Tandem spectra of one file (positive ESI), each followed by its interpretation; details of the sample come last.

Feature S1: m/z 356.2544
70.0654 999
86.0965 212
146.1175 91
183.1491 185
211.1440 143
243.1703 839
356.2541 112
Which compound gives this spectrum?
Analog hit: diprotin A | CCC(C)C(N)C(=O)N1CCCC1C(=O)NC(C(=O)O)C(C)CC | [M+H]+ | delta +14.0157 | +CH2. Formula C18H33N3O4, [M+H]+. Likely change: one more CH2 (methylated form or homolog). Elutes at 201 s.
Assigned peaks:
  70.0654 C4H8N+
  86.0965 C5H12N+
  146.1175 C7H16NO2+
  183.1491 C10H19N2O+ loss of C8H15NO3
  211.1440 C11H19N2O2+ loss of C7H15NO2
  243.1703 C12H23N2O3+ loss of C6H11NO
  356.2541 precursor

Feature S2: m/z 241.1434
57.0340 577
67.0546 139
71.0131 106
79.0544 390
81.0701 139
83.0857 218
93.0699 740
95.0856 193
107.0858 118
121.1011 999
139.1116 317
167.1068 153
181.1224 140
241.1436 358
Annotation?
Ion formula C13H21O4+; adduct and structure open. (p = 0.99). Elutes at 207 s.
Assigned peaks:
  57.0340 C3H5O+ loss of C10H16O3
  67.0546 C5H7+ loss of C8H14O4
  71.0131 C3H3O2+ loss of C10H18O2
  79.0544 C6H7+ loss of C7H14O4
  81.0701 C6H9+ loss of C7H12O4
  83.0857 C6H11+ loss of C7H10O4
  93.0699 C7H9+ loss of C6H12O4
  95.0856 C7H11+ loss of C6H10O4
  107.0858 C8H11+ loss of C5H10O4
  139.1116 C9H15O+ loss of C4H6O3
  167.1068 C10H15O2+ loss of C3H6O2
  181.1224 C11H17O2+ loss of C2H4O2
  241.1436 precursor

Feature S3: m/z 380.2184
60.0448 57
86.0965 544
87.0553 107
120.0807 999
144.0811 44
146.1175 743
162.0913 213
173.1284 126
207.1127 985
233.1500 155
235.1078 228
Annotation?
Likely formula C19H29N3O5 ([M+H]+, ion C19H30N3O5+). (p = 0.99). Elutes at 209 s.
Chance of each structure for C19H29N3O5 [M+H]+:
  COC(=O)C(CC(C)C)NC(=O)C(Cc1ccccc1)NC(=O)C(N)CO (in silico): 14%
  CCC(C)C(NC(=O)C(Cc1ccccc1)NC(=O)C(N)CO)C(=O)OC (in silico): 9%
  none of these: 77%
Assigned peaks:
  60.0448 C2H6NO+
  86.0965 C5H12N+
  87.0553 C3H7N2O+
  120.0807 C8H10N+
  144.0811 C10H10N+
  146.1175 C7H16NO2+
  162.0913 C10H12NO+
  173.1284 C8H17N2O2+
  207.1127 C11H15N2O2+ loss of C8H15NO3
  233.1500 C10H21N2O4+ loss of C9H9NO
  235.1078 C12H15N2O3+ loss of C7H15NO2

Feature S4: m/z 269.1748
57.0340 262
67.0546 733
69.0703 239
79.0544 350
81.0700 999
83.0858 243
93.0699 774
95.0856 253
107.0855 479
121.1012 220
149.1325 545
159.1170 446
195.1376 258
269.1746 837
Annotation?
Ion formula C15H25O4+; adduct and structure open. (p = 1.00). Elutes at 209 s.
Assigned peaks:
  57.0340 C3H5O+
  67.0546 C5H7+
  69.0703 C5H9+
  79.0544 C6H7+ loss of C9H18O4
  81.0700 C6H9+ loss of C9H16O4
  83.0858 C6H11+ loss of C9H14O4
  93.0699 C7H9+ loss of C8H16O4
  95.0856 C7H11+ loss of C8H14O4
  107.0855 C8H11+ loss of C7H14O4
  149.1325 C11H17+ loss of C4H8O4
  159.1170 C12H15+ loss of C3H10O4
  195.1376 C12H19O2+ loss of C3H6O2
  269.1746 precursor

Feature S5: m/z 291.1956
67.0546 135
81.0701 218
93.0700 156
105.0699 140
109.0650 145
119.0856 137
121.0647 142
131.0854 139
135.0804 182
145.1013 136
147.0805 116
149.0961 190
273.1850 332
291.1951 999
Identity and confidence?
Ion formula C18H27O3+; adduct and structure open. (p = 1.00). Elutes at 210 s.
Assigned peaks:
  67.0546 C5H7+
  81.0701 C6H9+
  93.0700 C7H9+ loss of C11H18O3
  105.0699 C8H9+ loss of C10H18O3
  109.0650 C7H9O+ loss of C11H18O2
  119.0856 C9H11+ loss of C9H16O3
  121.0647 C8H9O+ loss of C10H18O2
  131.0854 C10H11+ loss of C8H16O3
  135.0804 C9H11O+ loss of C9H16O2
  145.1013 C11H13+ loss of C7H14O3
  147.0805 C10H11O+ loss of C8H16O2
  149.0961 C10H13O+ loss of C8H14O2
  273.1850 C18H25O2+ loss of H2O
  291.1951 precursor

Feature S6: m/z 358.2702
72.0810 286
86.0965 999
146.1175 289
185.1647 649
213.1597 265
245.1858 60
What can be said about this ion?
Likely formula C18H35N3O4 ([M+H]+, ion C18H36N3O4+). Likely class: Polypeptides. (p = 0.99). Elutes at 212 s.
Assigned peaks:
  72.0810 C4H10N+
  86.0965 C5H12N+
  146.1175 C7H16NO2+
  185.1647 C10H21N2O+ loss of C8H15NO3
  213.1597 C11H21N2O2+ loss of C7H15NO2
  245.1858 C12H25N2O3+ loss of C6H11NO

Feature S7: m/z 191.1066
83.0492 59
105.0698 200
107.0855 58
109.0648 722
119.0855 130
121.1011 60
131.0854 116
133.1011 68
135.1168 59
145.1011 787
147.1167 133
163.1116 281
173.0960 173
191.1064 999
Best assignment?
Ion formula C12H15O2+; adduct and structure open. (p = 1.00). Elutes at 212 s.
Assigned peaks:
  83.0492 C5H7O+ loss of C7H8O
  105.0698 C8H9+ loss of C4H6O2
  107.0855 C8H11+ loss of C4H4O2
  109.0648 C7H9O+ loss of C5H6O
  119.0855 C9H11+ loss of C3H4O2
  131.0854 C10H11+ loss of C2H4O2
  145.1011 C11H13+ loss of CH2O2
  147.1167 C11H15+ loss of CO2
  163.1116 C11H15O+ loss of CO
  173.0960 C12H13O+ loss of H2O
  191.1064 precursor

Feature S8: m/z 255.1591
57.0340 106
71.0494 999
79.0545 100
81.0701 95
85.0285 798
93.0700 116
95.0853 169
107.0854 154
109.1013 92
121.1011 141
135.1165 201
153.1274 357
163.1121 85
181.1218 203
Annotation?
Ion formula C14H23O4+; adduct and structure open. (p = 0.96). Elutes at 217 s.
Assigned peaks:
  57.0340 C3H5O+ loss of C11H18O3
  71.0494 C4H7O+ loss of C10H16O3
  79.0545 C6H7+ loss of C8H16O4
  81.0701 C6H9+ loss of C8H14O4
  85.0285 C4H5O2+ loss of C10H18O2
  93.0700 C7H9+ loss of C7H14O4
  95.0853 C7H11+ loss of C7H12O4
  107.0854 C8H11+ loss of C6H12O4
  109.1013 C8H13+ loss of C6H10O4
  153.1274 C10H17O+ loss of C4H6O3
  163.1121 C11H15O+ loss of C3H8O3
  181.1218 C11H17O2+ loss of C3H6O2

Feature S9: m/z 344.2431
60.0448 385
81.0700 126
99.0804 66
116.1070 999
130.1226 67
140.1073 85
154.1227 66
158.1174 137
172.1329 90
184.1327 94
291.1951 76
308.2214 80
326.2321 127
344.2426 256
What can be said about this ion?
Ion formula C18H34NO5+; adduct and structure open. (p = 0.97). Elutes at 217 s.
Assigned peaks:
  60.0448 C2H6NO+
  81.0700 C6H9+
  99.0804 C6H11O+
  116.1070 C6H14NO+
  130.1226 C7H16NO+
  140.1073 C8H14NO+
  154.1227 C9H16NO+ loss of C9H18O4
  158.1174 C8H16NO2+ loss of C10H18O3
  172.1329 C9H18NO2+ loss of C9H16O3
  184.1327 C10H18NO2+ loss of C8H16O3
  291.1951 C18H27O3+ loss of 2 H2O + NH3
  308.2214 C18H30NO3+ loss of 2 H2O
  326.2321 C18H32NO4+ loss of H2O
  344.2426 precursor

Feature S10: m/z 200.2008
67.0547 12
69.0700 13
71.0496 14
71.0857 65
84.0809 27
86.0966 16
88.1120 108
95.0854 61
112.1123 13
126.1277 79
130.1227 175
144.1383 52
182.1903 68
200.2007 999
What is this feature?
Likely formula C12H25NO ([M+H]+, ion C12H26NO+). (p = 0.97). Elutes at 218 s.
Assigned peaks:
  67.0547 C5H7+ loss of C7H19NO
  69.0700 C5H9+ loss of C7H17NO
  71.0496 C4H7O+ loss of C8H19N
  71.0857 C5H11+ loss of C7H15NO
  84.0809 C5H10N+ loss of C7H16O
  86.0966 C5H12N+ loss of C7H14O
  88.1120 C5H14N+ loss of C7H12O
  95.0854 C7H11+ loss of C5H15NO
  112.1123 C7H14N+ loss of C5H12O
  126.1277 C8H16N+ loss of C4H10O
  130.1227 C7H16NO+ loss of C5H10
  144.1383 C8H18NO+ loss of C4H8
  182.1903 C12H24N+ loss of H2O
  200.2007 precursor

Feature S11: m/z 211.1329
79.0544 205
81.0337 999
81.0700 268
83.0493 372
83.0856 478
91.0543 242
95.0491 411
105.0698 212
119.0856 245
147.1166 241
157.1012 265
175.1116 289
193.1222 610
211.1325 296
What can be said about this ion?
Ion formula C12H19O3+; adduct and structure open. (p = 1.00). Elutes at 219 s.
Chance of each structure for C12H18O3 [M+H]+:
  2-furan-octanoic acid, O=C(O)CCCCCCCc1ccco1: 29%
  none of these: 71%
Assigned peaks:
  79.0544 C6H7+ loss of C6H12O3
  81.0337 C5H5O+ loss of C7H14O2
  81.0700 C6H9+ loss of C6H10O3
  83.0493 C5H7O+ loss of C7H12O2
  83.0856 C6H11+ loss of C6H8O3
  91.0543 C7H7+ loss of C5H12O3
  95.0491 C6H7O+ loss of C6H12O2
  105.0698 C8H9+ loss of C4H10O3
  119.0856 C9H11+ loss of C3H8O3
  147.1166 C11H15+ loss of CH2O2 + H2O
  157.1012 C12H13+ loss of 3 H2O
  175.1116 C12H15O+ loss of 2 H2O
  193.1222 C12H17O2+ loss of H2O
  211.1325 precursor

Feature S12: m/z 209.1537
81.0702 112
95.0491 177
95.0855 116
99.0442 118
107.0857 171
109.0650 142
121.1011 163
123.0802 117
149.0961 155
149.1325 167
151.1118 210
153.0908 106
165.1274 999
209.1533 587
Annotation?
Ion formula C13H21O2+; adduct and structure open. (p = 1.00). Elutes at 219 s.
Assigned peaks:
  81.0702 C6H9+ loss of C7H12O2
  95.0491 C6H7O+ loss of C7H14O
  95.0855 C7H11+ loss of C6H10O2
  99.0442 C5H7O2+ loss of C8H14
  107.0857 C8H11+ loss of C5H10O2
  109.0650 C7H9O+ loss of C6H12O
  123.0802 C8H11O+ loss of C5H10O
  149.0961 C10H13O+ loss of C3H8O
  149.1325 C11H17+ loss of C2H4O2
  151.1118 C10H15O+ loss of C3H6O
  153.0908 C9H13O2+ loss of C4H8
  165.1274 C11H17O+ loss of C2H4O
  209.1533 precursor

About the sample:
Source given for the study: environmental samples
Instrument: Q Exactive
This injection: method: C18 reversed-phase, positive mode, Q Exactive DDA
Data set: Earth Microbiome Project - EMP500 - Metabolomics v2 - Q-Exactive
